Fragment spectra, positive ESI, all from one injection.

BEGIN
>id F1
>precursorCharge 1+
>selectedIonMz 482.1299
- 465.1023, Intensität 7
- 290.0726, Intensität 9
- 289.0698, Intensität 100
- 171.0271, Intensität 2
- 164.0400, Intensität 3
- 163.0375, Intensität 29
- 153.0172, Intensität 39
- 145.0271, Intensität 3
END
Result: [M+NH4]+ of C21H20O12: eriodictoyl-7-O-beta-D-glucopyranosiduronic acid, O=C1CC(c2ccc(O)c(O)c2)Oc2cc(OC3OC(C(=O)O)C(O)C(O)C3O)cc(O)c21, or an isomer much like it. Class: Flavonoids. Observed at 123 s.
Ranked candidates for C21H20O12 [M+NH4]+: eriodictoyl-7-O-beta-D-glucopyranosiduronic acid, O=C1CC(c2ccc(O)c(O)c2)Oc2cc(OC3OC(C(=O)O)C(O)C(O)C3O)cc(O)c21 (0.12); not listed (0.88)
Assigned peaks: 153.0172 C7H5O4+; 163.0375 C9H7O3+; 289.0698 C15H13O6+; 465.1023 C21H21O12+

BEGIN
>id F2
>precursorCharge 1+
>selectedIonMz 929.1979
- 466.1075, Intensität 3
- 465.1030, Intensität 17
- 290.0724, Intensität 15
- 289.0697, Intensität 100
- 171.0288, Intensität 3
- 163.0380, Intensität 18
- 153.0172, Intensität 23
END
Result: Composition C42H41O24+; not identified further. Class: Flavonoids. Observed at 127 s.
Ranked candidates for C21H20O12 [2M+H]+: eriodictoyl-7-O-beta-D-glucopyranosiduronic acid, O=C1CC(c2ccc(O)c(O)c2)Oc2cc(OC3OC(C(=O)O)C(O)C(O)C3O)cc(O)c21 (0.30); not listed (0.70)
Assigned peaks: 153.0172 C7H5O4+; 163.0380 C9H7O3+; 289.0697 C15H13O6+; 465.1030 C21H21O12+

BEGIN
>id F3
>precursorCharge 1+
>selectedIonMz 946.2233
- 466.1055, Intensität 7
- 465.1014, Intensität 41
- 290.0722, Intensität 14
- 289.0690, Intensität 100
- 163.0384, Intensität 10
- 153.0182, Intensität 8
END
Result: Composition C42H44NO24+; not identified further. Observed at 127 s.
Assigned peaks: 153.0182 C7H5O4+; 163.0384 C9H7O3+; 289.0690 C15H13O6+

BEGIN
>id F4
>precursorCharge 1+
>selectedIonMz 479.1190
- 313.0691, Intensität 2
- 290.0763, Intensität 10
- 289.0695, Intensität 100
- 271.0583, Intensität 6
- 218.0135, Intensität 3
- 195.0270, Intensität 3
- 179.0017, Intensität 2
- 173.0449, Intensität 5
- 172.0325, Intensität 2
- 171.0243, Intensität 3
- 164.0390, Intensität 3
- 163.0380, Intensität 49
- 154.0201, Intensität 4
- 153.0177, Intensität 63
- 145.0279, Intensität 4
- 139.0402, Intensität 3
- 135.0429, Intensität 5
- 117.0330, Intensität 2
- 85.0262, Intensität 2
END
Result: Composition C22H23O12+; not identified further. Observed at 142 s.
Assigned peaks: 135.0429 C8H7O2+; 153.0177 C7H5O4+; 163.0380 C9H7O3+; 173.0449 C7H9O5+; 271.0583 C15H11O5+; 289.0695 C15H13O6+

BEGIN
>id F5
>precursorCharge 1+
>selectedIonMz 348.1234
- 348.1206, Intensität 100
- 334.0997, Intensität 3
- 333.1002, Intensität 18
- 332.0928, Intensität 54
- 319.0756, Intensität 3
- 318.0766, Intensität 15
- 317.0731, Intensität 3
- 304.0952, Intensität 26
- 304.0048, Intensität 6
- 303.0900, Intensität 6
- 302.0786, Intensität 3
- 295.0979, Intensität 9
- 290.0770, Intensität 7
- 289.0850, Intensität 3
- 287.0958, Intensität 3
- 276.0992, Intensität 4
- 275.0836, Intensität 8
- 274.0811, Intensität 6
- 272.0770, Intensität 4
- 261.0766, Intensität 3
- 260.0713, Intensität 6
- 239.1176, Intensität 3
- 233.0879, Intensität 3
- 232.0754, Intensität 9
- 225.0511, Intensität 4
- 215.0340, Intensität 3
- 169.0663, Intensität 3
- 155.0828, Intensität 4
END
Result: Composition C21H18NO4+; not identified further. Class: Quinolines and derivatives. Observed at 156 s.
Assigned peaks: 169.0663 C12H9O+; 215.0340 C12H7O4+; 232.0754 C16H10NO+; 260.0713 C17H10NO2+; 276.0992 C18H14NO2+; 289.0850 C19H13O3+; 295.0979 C18H15O4+; 302.0786 C19H12NO3+; 304.0952 C19H14NO3+; 318.0766 C19H12NO4+; 332.0928 C20H14NO4+; 348.1206 C21H18NO4+ precursor

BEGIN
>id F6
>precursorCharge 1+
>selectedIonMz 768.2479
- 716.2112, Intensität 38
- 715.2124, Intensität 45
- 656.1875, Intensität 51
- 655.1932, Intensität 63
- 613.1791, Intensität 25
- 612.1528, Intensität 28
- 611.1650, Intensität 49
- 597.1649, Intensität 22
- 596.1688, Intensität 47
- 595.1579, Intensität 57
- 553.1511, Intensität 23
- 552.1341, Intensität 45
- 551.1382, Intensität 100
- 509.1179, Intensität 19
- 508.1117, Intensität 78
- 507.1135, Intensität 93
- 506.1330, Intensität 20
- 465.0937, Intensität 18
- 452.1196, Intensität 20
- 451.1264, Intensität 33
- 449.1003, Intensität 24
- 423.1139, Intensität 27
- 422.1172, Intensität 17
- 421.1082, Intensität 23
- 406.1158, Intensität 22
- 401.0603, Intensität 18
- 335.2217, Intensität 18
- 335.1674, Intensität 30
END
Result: Composition C38H42NO16+; not identified further. Observed at 195 s.
Assigned peaks: 335.2217 C20H31O4+; 423.1139 C16H23O13+; 506.1330 C23H24NO12+; 507.1135 C23H23O13+; 508.1117 C22H22NO13+; 551.1382 C25H27O14+; 552.1341 C24H26NO14+; 553.1511 C25H29O14+; 597.1649 C30H29O13+; 611.1650 C27H31O16+; 612.1528 C26H30NO16+; 613.1791 C27H33O16+

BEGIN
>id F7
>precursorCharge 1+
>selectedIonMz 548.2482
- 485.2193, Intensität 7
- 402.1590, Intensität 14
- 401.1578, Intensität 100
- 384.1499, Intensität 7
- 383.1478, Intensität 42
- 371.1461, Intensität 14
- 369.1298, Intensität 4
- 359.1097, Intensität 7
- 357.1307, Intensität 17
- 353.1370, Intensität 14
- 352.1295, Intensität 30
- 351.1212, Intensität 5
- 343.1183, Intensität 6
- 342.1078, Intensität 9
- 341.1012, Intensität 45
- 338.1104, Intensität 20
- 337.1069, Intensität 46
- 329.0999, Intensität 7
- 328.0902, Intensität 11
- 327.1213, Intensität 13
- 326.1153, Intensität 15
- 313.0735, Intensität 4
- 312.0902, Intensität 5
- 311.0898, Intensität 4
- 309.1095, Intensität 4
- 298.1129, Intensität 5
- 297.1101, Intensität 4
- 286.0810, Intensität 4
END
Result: Composition C28H38NO10+; not identified further. Observed at 202 s.
Assigned peaks: 297.1101 C18H17O4+; 298.1129 C10H20NO9+; 309.1095 C19H17O4+; 311.0898 C18H15O5+; 313.0735 C17H13O6+; 327.1213 C19H19O5+; 329.0999 C18H17O6+; 341.1012 C19H17O6+; 343.1183 C19H19O6+; 353.1370 C21H21O5+; 357.1307 C20H21O6+; 359.1097 C19H19O7+; 371.1461 C21H23O6+; 383.1478 C22H23O6+; 401.1578 C22H25O7+; 485.2193 C27H33O8+

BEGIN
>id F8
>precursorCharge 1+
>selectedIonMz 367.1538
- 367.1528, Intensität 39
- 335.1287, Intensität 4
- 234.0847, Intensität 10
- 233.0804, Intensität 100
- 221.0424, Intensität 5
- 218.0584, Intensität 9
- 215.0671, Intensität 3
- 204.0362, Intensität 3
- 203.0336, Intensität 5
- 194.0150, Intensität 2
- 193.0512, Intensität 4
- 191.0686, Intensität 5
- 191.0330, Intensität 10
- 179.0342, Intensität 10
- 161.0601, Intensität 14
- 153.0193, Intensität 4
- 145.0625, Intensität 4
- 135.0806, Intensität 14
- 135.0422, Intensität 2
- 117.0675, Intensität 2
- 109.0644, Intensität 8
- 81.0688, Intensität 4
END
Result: Composition C22H23O5+; not identified further. Observed at 227 s.
Assigned peaks: 109.0644 C7H9O+; 135.0806 C9H11O+; 153.0193 C7H5O4+; 161.0601 C10H9O2+; 179.0342 C9H7O4+; 191.0330 C10H7O4+; 191.0686 C11H11O3+; 193.0512 C10H9O4+; 203.0336 C11H7O4+; 221.0424 C11H9O5+; 233.0804 C13H13O4+; 335.1287 C21H19O4+; 367.1528 C22H23O5+ precursor

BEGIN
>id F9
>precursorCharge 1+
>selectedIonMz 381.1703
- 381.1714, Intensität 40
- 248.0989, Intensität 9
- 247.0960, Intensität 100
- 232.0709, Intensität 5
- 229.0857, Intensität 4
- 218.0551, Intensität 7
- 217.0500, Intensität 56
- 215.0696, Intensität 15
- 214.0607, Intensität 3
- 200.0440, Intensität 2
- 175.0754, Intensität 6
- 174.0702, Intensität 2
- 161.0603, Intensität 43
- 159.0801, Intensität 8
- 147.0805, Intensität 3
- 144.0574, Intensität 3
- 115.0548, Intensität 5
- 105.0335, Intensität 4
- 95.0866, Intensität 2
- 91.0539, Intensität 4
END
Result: Ion C23H25O5+, likely [M+H]+ of C23H24O5; structure open. Observed at 230 s.
Assigned peaks: 91.0539 C7H7+; 105.0335 C7H5O+; 115.0548 C9H7+; 159.0801 C11H11O+; 161.0603 C10H9O2+; 175.0754 C11H11O2+; 215.0696 C13H11O3+; 217.0500 C12H9O4+; 229.0857 C14H13O3+; 247.0960 C14H15O4+; 381.1714 C23H25O5+ precursor

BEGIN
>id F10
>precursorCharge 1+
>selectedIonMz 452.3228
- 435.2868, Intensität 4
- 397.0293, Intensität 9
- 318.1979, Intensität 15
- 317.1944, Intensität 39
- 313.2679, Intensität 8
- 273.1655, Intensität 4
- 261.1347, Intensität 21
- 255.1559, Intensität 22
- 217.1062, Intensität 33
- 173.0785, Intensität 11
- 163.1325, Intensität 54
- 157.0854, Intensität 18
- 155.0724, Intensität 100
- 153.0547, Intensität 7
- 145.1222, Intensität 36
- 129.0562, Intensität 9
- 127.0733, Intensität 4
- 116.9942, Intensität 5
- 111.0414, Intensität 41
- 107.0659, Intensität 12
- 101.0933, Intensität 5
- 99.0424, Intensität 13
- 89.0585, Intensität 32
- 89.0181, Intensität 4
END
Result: Composition C22H46NO8+; not identified further. Observed at 236 s.
Assigned peaks: 89.0585 C4H9O2+; 99.0424 C5H7O2+; 129.0562 C6H9O3+; 145.1222 C8H17O2+; 153.0547 C8H9O3+; 157.0854 C8H13O3+; 163.1325 C8H19O3+; 217.1062 C10H17O5+

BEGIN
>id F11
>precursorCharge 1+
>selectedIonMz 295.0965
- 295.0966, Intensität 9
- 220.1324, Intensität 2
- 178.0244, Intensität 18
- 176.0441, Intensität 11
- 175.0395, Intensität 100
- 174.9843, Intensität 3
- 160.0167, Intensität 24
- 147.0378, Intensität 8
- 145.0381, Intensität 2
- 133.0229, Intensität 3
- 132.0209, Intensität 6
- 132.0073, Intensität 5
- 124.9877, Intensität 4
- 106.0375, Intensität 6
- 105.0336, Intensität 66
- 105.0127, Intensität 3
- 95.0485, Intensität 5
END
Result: Ion C18H15O4+, likely [M+H]+ of C18H14O4; structure open. Class: Linear 1,3-diarylpropanoids. Observed at 245 s.
Ranked candidates for C18H14O4 [M+H]+: COc1c(C(=O)CC(=O)c2ccccc2)ccc2occc12 (0.30); 1-(6-methoxybenzofuran-5-yl)-3-phenylpropane-1,3-dione, COc1cc2occc2cc1C(=O)CC(=O)c1ccccc1 (0.04); not listed (0.66)
Assigned peaks: 95.0485 C6H7O+; 105.0336 C7H5O+; 175.0395 C10H7O3+; 295.0966 C18H15O4+ precursor

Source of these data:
MS platform: Maxis II HD Bruker q-TOF
Sample: run type: standard; material: 3-methoxy-1-(4-methoxy-1-benzofuran-5-yl)-3-phenylpropan-1-one
Dataset: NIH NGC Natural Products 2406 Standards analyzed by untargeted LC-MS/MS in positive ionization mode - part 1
